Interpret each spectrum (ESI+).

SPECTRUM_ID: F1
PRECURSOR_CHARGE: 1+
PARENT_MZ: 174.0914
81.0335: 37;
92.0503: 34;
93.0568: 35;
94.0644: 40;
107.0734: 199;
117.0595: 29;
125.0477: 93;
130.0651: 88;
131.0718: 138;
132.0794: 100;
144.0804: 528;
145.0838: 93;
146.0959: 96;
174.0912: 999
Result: Composition C11H12NO+; not identified further. tR 37 s.
Structure candidates, most likely first: C[n+]1cccc(Cc2ccco2)c1 as [M]+ (in silico): 0.06; 5-(furan-2-ylmethyl)-2-methylpyridine, Cc1ccc(Cc2ccco2)cn1 as [M+H]+: 0.04; not listed: 0.90
Peak assignments: 81.0335 C5H5O+ loss of C6H7N; 94.0644 C6H8N+ loss of C5H4O; 107.0734 C7H9N+•; 130.0651 C9H8N+ loss of C2H4O; 131.0718 C9H9N+•; 144.0804 C10H10N+ loss of CH2O; 146.0959 C10H12N+ loss of CO; 174.0912 C11H12NO+ (precursor)

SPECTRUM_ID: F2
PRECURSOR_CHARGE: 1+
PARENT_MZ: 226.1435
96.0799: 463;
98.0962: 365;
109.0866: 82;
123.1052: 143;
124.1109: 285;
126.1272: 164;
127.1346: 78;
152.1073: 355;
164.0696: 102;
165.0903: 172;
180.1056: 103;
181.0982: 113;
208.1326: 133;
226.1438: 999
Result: Composition C12H20NO3+; not identified further. tR 27 s.
Peak assignments: 96.0799 C6H10N+ loss of C6H10O3; 98.0962 C6H12N+ loss of C6H8O3; 124.1109 C8H14N+ loss of C4H6O3; 126.1272 C8H16N+ loss of C4H4O3; 152.1073 C9H14NO+ loss of C3H6O2; 164.0696 C9H10NO2+ loss of C3H10O; 165.0903 C10H13O2+ loss of C2H7NO; 208.1326 C12H18NO2+ loss of H2O; 226.1438 C12H20NO3+ (precursor)

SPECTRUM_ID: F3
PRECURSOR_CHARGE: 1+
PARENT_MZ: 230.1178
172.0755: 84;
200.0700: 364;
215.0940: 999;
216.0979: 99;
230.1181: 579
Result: C14H16NO2+; most likely C14H15NO2 as [M+H]+. No structure assigned. tR 37 s.
Peak assignments: 172.0755 C11H10NO+ loss of C3H6O; 200.0700 C12H10NO2+ loss of C2H6; 215.0940 C13H13NO2+•; 230.1181 C14H16NO2+ (precursor)

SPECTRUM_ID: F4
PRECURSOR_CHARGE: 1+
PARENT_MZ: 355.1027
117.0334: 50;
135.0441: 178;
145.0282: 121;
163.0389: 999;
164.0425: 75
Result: Neutral formula C16H18O9 ([M+H]+); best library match Chlorogenic Acid, SMILES O=C(C=Cc1ccc(O)c(O)c1)OC1CC(O)(C(=O)O)CC(O)C1O. Could also be Cryptochlorogenic acid (O=C(C=Cc1ccc(O)c(O)c1)OC1C(O)CC(O)(C(=O)O)CC1O). tR 52 s.
Peak assignments: 117.0334 C8H5O+; 135.0441 C8H7O2+; 145.0282 C9H5O2+; 163.0389 C9H7O3+ loss of C7H12O6

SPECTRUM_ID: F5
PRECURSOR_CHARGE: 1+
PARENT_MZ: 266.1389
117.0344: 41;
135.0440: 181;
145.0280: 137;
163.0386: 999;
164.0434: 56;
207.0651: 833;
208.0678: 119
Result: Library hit: Caffeoylcholine; C14H20NO4; [M]+; C(C[N+](C)(C)C)OC(=O)C=Cc1ccc(O)c(O)c1. tR 61 s.
Peak assignments: 135.0440 C8H7O2+ (*C=Cc1ccc(O)c(O)c1); 145.0280 C9H5O2+ loss of C5H15NO2; 163.0386 C9H7O3+ caffeoyl acylium; 207.0651 C11H11O4+ (*CCOC(=O)C=Cc1ccc(O)c(O)c1)

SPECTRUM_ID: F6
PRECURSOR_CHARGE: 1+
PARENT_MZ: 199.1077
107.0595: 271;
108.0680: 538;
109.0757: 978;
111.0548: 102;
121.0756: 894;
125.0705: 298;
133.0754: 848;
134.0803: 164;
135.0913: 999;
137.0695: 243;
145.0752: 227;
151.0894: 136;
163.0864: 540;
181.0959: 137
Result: C9H15N2O3+; most likely C9H14N2O3 as [M+H]+. No structure assigned. tR 30 s.
Structure candidates for C9H14N2O3 [M+H]+, most likely first: 2-Methyl-3-(2',3',4'-trihydroxybutyl)pyrazine, Cc1nccnc1CC(O)C(O)CO: 0.36; 4-(6-methylpyrazin-2-yl)butane-1,2,3-triol, Cc1cncc(CC(O)C(O)CO)n1: 0.17; not listed: 0.47
Peak assignments: 107.0595 C6H7N2+ loss of C3H8O3; 108.0680 C6H8N2+•; 109.0757 C6H9N2+ loss of C3H6O3; 111.0548 C5H7N2O+ loss of C4H8O2; 121.0756 C7H9N2+ loss of C2H6O3; 125.0705 C6H9N2O+ loss of C3H6O2; 133.0754 C8H9N2+ loss of CH6O3; 135.0913 C8H11N2+ loss of CH2O2 + H2O; 145.0752 C9H9N2+ loss of 3 H2O; 163.0864 C9H11N2O+ loss of 2 H2O; 181.0959 C9H13N2O2+ loss of H2O

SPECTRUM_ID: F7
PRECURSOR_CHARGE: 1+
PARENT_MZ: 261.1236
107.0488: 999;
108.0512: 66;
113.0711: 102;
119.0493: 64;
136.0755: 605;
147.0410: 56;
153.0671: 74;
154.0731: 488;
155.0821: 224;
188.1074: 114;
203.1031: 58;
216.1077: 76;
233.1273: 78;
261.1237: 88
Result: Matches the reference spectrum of cyclo(tyrosyl-prolyl). Formula C14H16N2O3, ion [M+H]+, structure O=C1C(Cc2ccc(O)cc2)N=C(O)C2CCCN12. tR 84 s.
Peak assignments: 107.0488 C7H7O+ hydroxybenzyl; 113.0711 C5H9N2O+ loss of C9H8O2; 119.0493 C8H7O+ loss of C6H10N2O2; 136.0755 C8H10NO+ tyrosine immonium; 154.0731 C7H10N2O2+•; 155.0821 C7H11N2O2+ (*C1N=C(O)C2CCCN2C1=O); 188.1074 C12H14NO+ loss of C2H3NO2; 233.1273 C13H17N2O2+ loss of CO; 261.1237 C14H17N2O3+ (precursor)

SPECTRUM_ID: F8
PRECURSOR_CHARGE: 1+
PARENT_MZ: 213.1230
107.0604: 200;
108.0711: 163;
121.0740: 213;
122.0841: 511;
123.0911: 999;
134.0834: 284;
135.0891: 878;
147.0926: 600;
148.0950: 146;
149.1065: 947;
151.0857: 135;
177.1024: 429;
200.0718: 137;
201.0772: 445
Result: C10H17N2O3+; most likely C10H16N2O3 as [M+H]+. No structure assigned. tR 58 s.
Structure candidates for C10H16N2O3 [M+H]+, most likely first: 4-(5,6-dimethylpyrazin-2-yl)butane-1,2,3-triol, Cc1ncc(CC(O)C(O)CO)nc1C: 0.13; Cc1cnc(C)c(CC(O)C(O)CO)n1 (in silico): 0.06; Cc1cnc(CC(O)C(O)CO)c(C)n1 (in silico): 0.03; not listed: 0.78
Peak assignments: 107.0604 C6H7N2+ loss of C4H10O3; 122.0841 C7H10N2+•; 123.0911 C7H11N2+ loss of C3H6O3; 134.0834 C8H10N2+•; 149.1065 C9H13N2+ loss of CH2O2 + H2O; 151.0857 C8H11N2O+ loss of C2H6O2; 177.1024 C10H13N2O+ loss of 2 H2O

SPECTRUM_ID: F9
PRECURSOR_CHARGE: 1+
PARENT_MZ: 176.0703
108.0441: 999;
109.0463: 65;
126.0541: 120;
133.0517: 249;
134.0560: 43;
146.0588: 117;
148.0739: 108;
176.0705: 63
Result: C10H10NO2+; most likely C10H9NO2 as [M+H]+. No structure assigned. tR 68 s.
Structure candidates for C10H9NO2 [M+H]+, most likely first: Oc1ccc(Cc2ccco2)nc1 (in silico): 0.17; not listed: 0.83
Peak assignments: 108.0441 C6H6NO+ loss of C4H4O; 126.0541 C6H8NO2+ loss of C4H2; 133.0517 C8H7NO+•; 146.0588 C9H8NO+ loss of CH2O; 176.0705 C10H10NO2+ (precursor)

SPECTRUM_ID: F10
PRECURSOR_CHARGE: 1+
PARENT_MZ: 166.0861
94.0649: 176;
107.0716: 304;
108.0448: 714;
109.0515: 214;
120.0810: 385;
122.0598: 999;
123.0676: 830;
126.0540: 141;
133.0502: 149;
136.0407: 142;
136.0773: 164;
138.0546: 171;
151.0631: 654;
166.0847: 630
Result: C9H12NO2+; most likely C9H11NO2 as [M+H]+. No structure assigned. tR 21 s.
Peak assignments: 94.0649 C6H8N+ loss of C3H4O2; 108.0448 C6H6NO+ loss of C3H6O; 109.0515 C6H7NO+•; 120.0810 C8H10N+ loss of CH2O2; 122.0598 C7H8NO+ loss of C2H4O; 123.0676 C7H9NO+•; 126.0540 C6H8NO2+ loss of C3H4; 138.0546 C7H8NO2+ loss of C2H4; 151.0631 C8H9NO2+•; 166.0847 C9H12NO2+ (precursor)

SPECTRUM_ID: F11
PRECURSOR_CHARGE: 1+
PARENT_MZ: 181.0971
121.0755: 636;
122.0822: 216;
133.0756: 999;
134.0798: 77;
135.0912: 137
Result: Composition C9H13N2O2+; not identified further. tR 63 s.
Peak assignments: 121.0755 C7H9N2+ loss of C2H4O2; 133.0756 C8H9N2+ loss of CH4O2; 135.0912 C8H11N2+ loss of CH2O2

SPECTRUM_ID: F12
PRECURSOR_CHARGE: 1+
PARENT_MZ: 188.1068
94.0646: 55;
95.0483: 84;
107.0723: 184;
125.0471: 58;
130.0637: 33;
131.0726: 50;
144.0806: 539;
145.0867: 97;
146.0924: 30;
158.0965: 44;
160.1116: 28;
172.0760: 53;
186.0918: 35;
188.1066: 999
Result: Composition C12H14NO+; not identified further. Likely class: Pyridines and derivatives. tR 98 s.
Peak assignments: 94.0646 C6H8N+ loss of C6H6O; 95.0483 C6H7O+ loss of C6H7N; 107.0723 C7H9N+•; 144.0806 C10H10N+ loss of C2H4O; 158.0965 C11H12N+ loss of CH2O; 160.1116 C11H14N+ loss of CO; 172.0760 C11H10NO+ loss of CH4; 188.1066 C12H14NO+ (precursor)

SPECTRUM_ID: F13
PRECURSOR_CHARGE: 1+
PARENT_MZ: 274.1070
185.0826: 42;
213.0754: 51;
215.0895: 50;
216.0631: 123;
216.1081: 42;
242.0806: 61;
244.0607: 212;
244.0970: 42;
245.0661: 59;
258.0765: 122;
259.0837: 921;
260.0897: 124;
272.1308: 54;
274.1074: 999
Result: C15H16NO4+; most likely C15H15NO4 as [M+H]+. No structure assigned. tR 39 s.
Peak assignments: 242.0806 C14H12NO3+ loss of CH4O; 244.0607 C13H10NO4+ loss of C2H6; 244.0970 C14H14NO3+ loss of CH2O; 258.0765 C14H12NO4+ loss of CH4; 259.0837 C14H13NO4+•; 274.1074 C15H16NO4+ (precursor)

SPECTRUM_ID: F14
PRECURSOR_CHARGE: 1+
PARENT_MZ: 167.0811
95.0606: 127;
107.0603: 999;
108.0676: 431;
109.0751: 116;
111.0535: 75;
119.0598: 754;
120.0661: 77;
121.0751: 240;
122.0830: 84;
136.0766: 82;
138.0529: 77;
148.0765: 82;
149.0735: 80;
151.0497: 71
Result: C8H11N2O2+; most likely C8H10N2O2 as [M+H]+. No structure assigned. tR 32 s.
Structure candidates for C8H10N2O2 [M+H]+, most likely first: [(7S)-7,8-dihydro-5H-pyrano[3,4-b]pyrazin-7-yl]methanol, OCC1Cc2nccnc2CO1: 0.25; 5,7,8,9-tetrahydrooxepino[3,4-b]pyrazin-8-ol, OC1COCc2nccnc2C1: 0.21; not listed: 0.54
Peak assignments: 95.0606 C5H7N2+ loss of C3H4O2; 107.0603 C6H7N2+ loss of C2H4O2; 108.0676 C6H8N2+•; 109.0751 C6H9N2+ loss of C2H2O2; 119.0598 C7H7N2+ loss of CH4O2; 121.0751 C7H9N2+ loss of CH2O2; 151.0497 C7H7N2O2+ loss of CH4

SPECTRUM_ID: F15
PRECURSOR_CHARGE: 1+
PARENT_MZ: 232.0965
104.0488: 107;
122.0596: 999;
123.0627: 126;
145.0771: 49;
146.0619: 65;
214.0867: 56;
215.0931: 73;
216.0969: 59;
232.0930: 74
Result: Best ion formula, uncertain: C13H14NO3+. tR 63 s.
Peak assignments: 104.0488 C7H6N+ loss of C6H8O3; 122.0596 C7H8NO+ loss of C6H6O2; 214.0867 C13H12NO2+ loss of H2O

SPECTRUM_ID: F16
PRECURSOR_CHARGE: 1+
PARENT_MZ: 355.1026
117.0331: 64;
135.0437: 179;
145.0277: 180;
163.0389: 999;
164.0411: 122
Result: Neutral formula C16H18O9 ([M+H]+); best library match Chlorogenic Acid, SMILES O=C(C=Cc1ccc(O)c(O)c1)OC1CC(O)(C(=O)O)CC(O)C1O. The spectrum does not separate it from Cryptochlorogenic acid (O=C(C=Cc1ccc(O)c(O)c1)OC1C(O)CC(O)(C(=O)O)CC1O). tR 95 s.
Peak assignments: 117.0331 C8H5O+; 135.0437 C8H7O2+; 145.0277 C9H5O2+; 163.0389 C9H7O3+ loss of C7H12O6

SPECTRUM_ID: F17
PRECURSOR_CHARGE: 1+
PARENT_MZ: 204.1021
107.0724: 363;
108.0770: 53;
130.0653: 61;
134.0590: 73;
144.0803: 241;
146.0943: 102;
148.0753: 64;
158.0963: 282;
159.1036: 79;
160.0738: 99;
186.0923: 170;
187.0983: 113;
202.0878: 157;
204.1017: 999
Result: Composition C12H14NO2+; not identified further. tR 25 s.
Structure candidates for C12H13NO2 [M+H]+, most likely first: Cc1ccc(Cc2ccc(CO)o2)cn1 (in silico): 0.11; not listed: 0.89
Peak assignments: 107.0724 C7H9N+•; 130.0653 C9H8N+ loss of C3H6O2; 134.0590 C8H8NO+ loss of C4H6O; 144.0803 C10H10N+ loss of C2H4O2; 148.0753 C9H10NO+ loss of C3H4O; 158.0963 C11H12N+ loss of CH2O2; 159.1036 C11H13N+•; 187.0983 C12H13NO+•; 204.1017 C12H14NO2+ (precursor)

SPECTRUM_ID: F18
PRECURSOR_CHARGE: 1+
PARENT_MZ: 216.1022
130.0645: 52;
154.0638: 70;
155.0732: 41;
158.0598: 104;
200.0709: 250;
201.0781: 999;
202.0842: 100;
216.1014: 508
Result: C13H14NO2+; most likely C13H13NO2 as [M+H]+. No structure assigned. tR 55 s.
Peak assignments: 130.0645 C9H8N+ loss of C4H6O2; 158.0598 C10H8NO+ loss of C3H6O; 200.0709 C12H10NO2+ loss of CH4; 201.0781 C12H11NO2+•; 216.1014 C13H14NO2+ (precursor)

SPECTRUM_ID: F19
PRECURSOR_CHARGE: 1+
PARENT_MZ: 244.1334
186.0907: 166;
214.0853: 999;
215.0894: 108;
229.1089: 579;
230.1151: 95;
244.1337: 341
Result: C15H18NO2+; most likely C15H17NO2 as [M+H]+. No structure assigned. tR 96 s.
Structure candidates for C15H17NO2 [M+H]+, most likely first: 5,8-dimethoxy-1,2,3,4-tetrahydroacridine, COc1ccc(OC)c2nc3c(cc12)CCCC3: 0.13; not listed: 0.87
Peak assignments: 186.0907 C12H12NO+ loss of C3H6O; 214.0853 C13H12NO2+ loss of C2H6; 229.1089 C14H15NO2+•; 244.1337 C15H18NO2+ (precursor)

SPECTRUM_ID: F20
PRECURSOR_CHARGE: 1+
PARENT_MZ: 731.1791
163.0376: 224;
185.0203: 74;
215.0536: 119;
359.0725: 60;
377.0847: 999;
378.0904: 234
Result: Composition C32H36NaO18+; not identified further. tR 54 s.
Peak assignments: 185.0203 C9H6NaO3+; 359.0725 C16H16NaO8+

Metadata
Organism: Coffea arabica
Instrument: maXis
Material: solid coffee (ground or whole beans)
Extract: ethanol-water (19:1)
Latitude and longitude as deposited: 32.87 N, 117.23 W
Method: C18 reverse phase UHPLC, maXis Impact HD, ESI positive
Coffee form: ground
Data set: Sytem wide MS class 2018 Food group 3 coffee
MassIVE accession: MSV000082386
